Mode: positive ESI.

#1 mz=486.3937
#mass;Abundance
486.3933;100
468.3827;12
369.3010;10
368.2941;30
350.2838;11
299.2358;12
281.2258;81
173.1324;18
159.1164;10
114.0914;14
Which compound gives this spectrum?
Precursor ion composition C31H52NO3+; no structure assigned. RT 389 s.
Annotated peaks: 114.0914 = C6H12NO+; 159.1164 = C12H15+; 173.1324 = C13H17+; 281.2258 = C21H29+; 299.2358 = C21H31O+; 368.2941 = C25H38NO+; 468.3827 = C31H50NO2+ (loss of H2O); 486.3933 = C31H52NO3+ (precursor)

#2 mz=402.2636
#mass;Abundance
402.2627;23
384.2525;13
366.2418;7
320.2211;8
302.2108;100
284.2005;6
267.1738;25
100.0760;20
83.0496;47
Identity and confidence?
C24H36NO4+; most likely C24H35NO4 as [M+H]+. No structure assigned. RT 390 s.
Annotated peaks: 83.0496 = C5H7O+; 100.0760 = C5H10NO+; 267.1738 = C19H23O+; 284.2005 = C19H26NO+; 302.2108 = C19H28NO2+; 320.2211 = C19H30NO3+ (loss of C5H6O); 366.2418 = C24H32NO2+ (loss of 2 H2O); 384.2525 = C24H34NO3+ (loss of H2O); 402.2627 = C24H36NO4+ (precursor)

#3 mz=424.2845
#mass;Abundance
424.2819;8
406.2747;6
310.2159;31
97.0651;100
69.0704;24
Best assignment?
Tentative composition C27H38NO3+. RT 393 s.
Structure candidates for C27H34O3 [M+NH4]+, most likely first: Testosterone phenylacetate, CC12CCC(=O)C=C1CCC1C2CCC2(C)C(OC(=O)Cc3ccccc3)CCC12: 0.25; other: 0.75
Annotated peaks: 69.0704 = C5H9+; 97.0651 = C6H9O+; 310.2159 = C21H28NO+; 406.2747 = C27H36NO2+ (loss of H2O); 424.2819 = C27H38NO3+ (precursor)

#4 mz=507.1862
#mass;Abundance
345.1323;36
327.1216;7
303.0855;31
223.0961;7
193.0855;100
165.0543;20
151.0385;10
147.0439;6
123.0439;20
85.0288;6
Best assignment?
Level 3: related to the [M+H]+ ion of Catechin 3-O-glucose, OCC1OC(OC2Cc3c(O)cc(O)cc3OC2c2ccc(O)c(O)c2)C(O)C(O)C1O, with +C4H6 (+54.0470 Da). Ion C25H31O11+, neutral C25H30O11. Treat the relationship as a lead only. RT 400 s.
Annotated peaks: 85.0288 = C4H5O2+; 123.0439 = C7H7O2+; 147.0439 = C9H7O2+; 151.0385 = C8H7O3+; 165.0543 = C9H9O3+; 193.0855 = C11H13O3+; 223.0961 = C12H15O4+; 327.1216 = C19H19O5+; 345.1323 = C19H21O6+

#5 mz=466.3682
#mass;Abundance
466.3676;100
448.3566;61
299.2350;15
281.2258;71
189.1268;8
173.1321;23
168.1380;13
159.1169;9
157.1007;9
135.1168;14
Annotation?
Tentative composition C31H48NO2+. RT 408 s.
Annotated peaks: 135.1168 = C10H15+; 157.1007 = C12H13+; 159.1169 = C12H15+; 168.1380 = C10H18NO+; 173.1321 = C13H17+; 189.1268 = C13H17O+; 281.2258 = C21H29+; 448.3566 = C31H46NO+ (loss of H2O); 466.3676 = C31H48NO2+ (precursor)

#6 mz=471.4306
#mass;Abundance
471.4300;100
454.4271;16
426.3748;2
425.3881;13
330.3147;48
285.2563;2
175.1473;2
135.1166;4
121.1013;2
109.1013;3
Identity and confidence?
C31H55N2O+; most likely C31H54N2O as [M+H]+. No structure assigned. RT 410 s.
Structure candidates for C31H54N2O [M+H]+, most likely first: CC(=CC(=O)N(C)C1CCC2(C)C(CCC3C2CCC2(C)C3CCC2C(C)N(C)C)C1)C(C)C: 0.37; CC(C)C1CC[N+]([O-])=C1CC(C)C1CCC2C3CCC4CC(N(C)C)CCC4(C)C3CCC12C (in silico): 0.03; other: 0.60
Annotated peaks: 109.1013 = C8H13+; 121.1013 = C9H13+; 135.1166 = C10H15+; 175.1473 = C13H19+; 330.3147 = C23H40N+; 425.3881 = C29H49N2+ (loss of C2H6O); 454.4271 = C31H54N2+•; 471.4300 = C31H55N2O+ (precursor)

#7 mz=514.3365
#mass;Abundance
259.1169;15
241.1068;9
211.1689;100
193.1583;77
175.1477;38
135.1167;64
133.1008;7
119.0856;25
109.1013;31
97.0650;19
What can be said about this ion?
C27H48NO8+; most likely C27H44O8 as [M+NH4]+. No structure assigned. RT 411 s.
Annotated peaks: 97.0650 = C6H9O+; 109.1013 = C8H13+; 119.0856 = C9H11+; 133.1008 = C10H13+; 135.1167 = C10H15+; 175.1477 = C13H19+; 193.1583 = C13H21O+; 211.1689 = C13H23O2+; 241.1068 = C12H17O5+; 259.1169 = C12H19O6+

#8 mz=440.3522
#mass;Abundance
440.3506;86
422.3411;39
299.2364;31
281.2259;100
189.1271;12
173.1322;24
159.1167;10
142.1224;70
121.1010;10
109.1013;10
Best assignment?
Tentative composition C29H46NO2+. Another ion of the same compound would help confirm this. RT 413 s.
Annotated peaks: 109.1013 = C8H13+; 121.1010 = C9H13+; 142.1224 = C8H16NO+; 159.1167 = C12H15+; 173.1322 = C13H17+; 189.1271 = C13H17O+; 281.2259 = C21H29+; 299.2364 = C21H31O+; 422.3411 = C29H44NO+ (loss of H2O); 440.3506 = C29H46NO2+ (precursor)

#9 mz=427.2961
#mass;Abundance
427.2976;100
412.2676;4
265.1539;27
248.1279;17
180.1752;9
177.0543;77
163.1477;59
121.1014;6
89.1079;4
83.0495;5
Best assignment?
C26H39N2O3+; most likely C26H38N2O3 as [M+H]+. No structure assigned. Class: Cinnamic acids and derivatives. RT 414 s.
Structure candidates for C26H38N2O3 [M+H]+, most likely first: COc1cc(C=CC(=O)NCCCCNC23CC4CC(C)(CC(C)(C4)C2)C3)ccc1O: 0.61; other: 0.39
Annotated peaks: 83.0495 = C5H7O+; 89.1079 = C4H13N2+; 121.1014 = C9H13+; 163.1477 = C12H19+; 177.0543 = C10H9O3+; 180.1752 = C12H22N+; 248.1279 = C14H18NO3+; 265.1539 = C14H21N2O3+; 427.2976 = C26H39N2O3+ (precursor)

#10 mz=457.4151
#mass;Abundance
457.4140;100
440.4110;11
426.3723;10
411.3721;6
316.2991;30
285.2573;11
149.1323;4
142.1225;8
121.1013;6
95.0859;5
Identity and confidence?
C30H53N2O+; most likely C30H52N2O as [M+H]+. No structure assigned. RT 420 s.
Annotated peaks: 95.0859 = C7H11+; 121.1013 = C9H13+; 142.1225 = C8H16NO+; 149.1323 = C11H17+; 285.2573 = C21H33+; 316.2991 = C22H38N+; 411.3721 = C28H47N2+ (loss of C2H6O); 426.3723 = C29H48NO+ (loss of CH5N); 440.4110 = C30H52N2+•; 457.4140 = C30H53N2O+ (precursor)

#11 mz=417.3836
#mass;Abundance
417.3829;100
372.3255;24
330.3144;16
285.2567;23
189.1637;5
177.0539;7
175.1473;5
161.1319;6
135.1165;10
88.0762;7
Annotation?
Composition C27H49N2O+; not identified further. RT 436 s.
Annotated peaks: 88.0762 = C4H10NO+; 135.1165 = C10H15+; 161.1319 = C12H17+; 175.1473 = C13H19+; 189.1637 = C14H21+; 285.2567 = C21H33+; 330.3144 = C23H40N+ (loss of C4H9NO); 372.3255 = C25H42NO+ (loss of C2H7N); 417.3829 = C27H49N2O+ (precursor)

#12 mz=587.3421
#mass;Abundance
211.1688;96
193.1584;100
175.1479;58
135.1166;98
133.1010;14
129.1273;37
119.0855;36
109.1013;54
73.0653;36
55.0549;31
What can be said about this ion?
Composition C30H51O11+; not identified further. RT 437 s.
Annotated peaks: 55.0549 = C4H7+; 73.0653 = C4H9O+; 109.1013 = C8H13+; 119.0855 = C9H11+; 129.1273 = C8H17O+; 133.1010 = C10H13+; 135.1166 = C10H15+; 175.1479 = C13H19+; 193.1584 = C13H21O+; 211.1688 = C13H23O2+

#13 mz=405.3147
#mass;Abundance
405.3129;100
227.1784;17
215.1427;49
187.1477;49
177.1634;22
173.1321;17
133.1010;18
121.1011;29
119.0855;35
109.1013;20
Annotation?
Tentative composition C29H41O+. RT 438 s.
Annotated peaks: 109.1013 = C8H13+; 119.0855 = C9H11+; 121.1011 = C9H13+; 133.1010 = C10H13+; 173.1321 = C13H17+; 177.1634 = C13H21+; 187.1477 = C14H19+; 215.1427 = C15H19O+; 227.1784 = C17H23+; 405.3129 = C29H41O+ (precursor)

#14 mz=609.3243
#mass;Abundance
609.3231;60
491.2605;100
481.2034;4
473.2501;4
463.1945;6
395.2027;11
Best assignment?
Composition C30H50NaO11+; not identified further. Another ion of the same compound would help confirm this. RT 441 s.
Annotated peaks: 395.2027 = C19H32NaO7+; 463.1945 = C22H32NaO9+; 473.2501 = C25H38NaO7+; 481.2034 = C22H34NaO10+; 491.2605 = C25H40NaO8+; 609.3231 = C30H50NaO11+ (precursor)

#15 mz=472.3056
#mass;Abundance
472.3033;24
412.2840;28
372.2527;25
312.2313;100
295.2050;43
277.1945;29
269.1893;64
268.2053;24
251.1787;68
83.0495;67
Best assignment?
Tentative composition C28H42NO5+. RT 449 s.
Annotated peaks: 83.0495 = C5H7O+; 251.1787 = C19H23+; 268.2053 = C19H26N+; 269.1893 = C19H25O+; 277.1945 = C21H25+; 295.2050 = C21H27O+; 312.2313 = C21H30NO+; 372.2527 = C23H34NO3+; 412.2840 = C26H38NO3+ (loss of C2H4O2); 472.3033 = C28H42NO5+ (precursor)

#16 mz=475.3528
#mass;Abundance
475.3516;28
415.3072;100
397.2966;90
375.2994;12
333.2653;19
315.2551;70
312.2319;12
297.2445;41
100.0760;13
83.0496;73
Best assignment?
Tentative composition C28H47N2O4+. RT 450 s.
Annotated peaks: 83.0496 = C5H7O+; 100.0760 = C5H10NO+; 297.2445 = C21H31N+•; 312.2319 = C21H30NO+; 315.2551 = C21H33NO+•; 333.2653 = C21H35NO2+•; 375.2994 = C23H39N2O2+; 397.2966 = C26H39NO2+•; 415.3072 = C26H41NO3+•; 475.3516 = C28H47N2O4+ (precursor)

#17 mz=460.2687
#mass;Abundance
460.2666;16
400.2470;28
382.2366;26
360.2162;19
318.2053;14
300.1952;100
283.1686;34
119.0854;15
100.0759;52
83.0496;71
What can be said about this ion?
Composition C26H38NO6+; not identified further. RT 453 s.
Annotated peaks: 83.0496 = C5H7O+; 100.0759 = C5H10NO+; 119.0854 = C9H11+; 283.1686 = C19H23O2+; 300.1952 = C19H26NO2+; 318.2053 = C19H28NO3+; 360.2162 = C21H30NO4+; 382.2366 = C24H32NO3+ (loss of C2H6O3); 400.2470 = C24H34NO4+ (loss of C2H4O2); 460.2666 = C26H38NO6+ (precursor)

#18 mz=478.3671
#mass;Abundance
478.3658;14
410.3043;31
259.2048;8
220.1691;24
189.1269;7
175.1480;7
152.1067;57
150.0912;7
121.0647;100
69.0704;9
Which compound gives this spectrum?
Tentative composition C32H48NO2+. RT 473 s.
Annotated peaks: 69.0704 = C5H9+; 121.0647 = C8H9O+; 150.0912 = C9H12NO+; 152.1067 = C9H14NO+; 175.1480 = C13H19+; 189.1269 = C13H17O+; 220.1691 = C14H22NO+; 259.2048 = C18H27O+; 410.3043 = C27H40NO2+ (loss of C5H8); 478.3658 = C32H48NO2+ (precursor)

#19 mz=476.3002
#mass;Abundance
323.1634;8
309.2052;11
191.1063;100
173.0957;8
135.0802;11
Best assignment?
Composition C27H42NO6+; not identified further. RT 484 s.
Annotated peaks: 135.0802 = C9H11O+; 173.0957 = C12H13O+; 191.1063 = C12H15O2+; 309.2052 = C18H29O4+

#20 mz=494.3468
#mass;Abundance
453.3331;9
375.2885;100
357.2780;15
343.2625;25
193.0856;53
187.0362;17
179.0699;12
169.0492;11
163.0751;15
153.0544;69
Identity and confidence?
C28H48NO6+; most likely C28H44O6 as [M+NH4]+. No structure assigned. RT 500 s.
Annotated peaks: 153.0544 = C8H9O3+; 163.0751 = C10H11O2+; 169.0492 = C8H9O4+; 179.0699 = C10H11O3+; 193.0856 = C11H13O3+; 343.2625 = C23H35O2+; 357.2780 = C24H37O2+; 375.2885 = C24H39O3+

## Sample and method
Species: Sarcococca ruscifolia
MS platform: Orbitrap Fusion
This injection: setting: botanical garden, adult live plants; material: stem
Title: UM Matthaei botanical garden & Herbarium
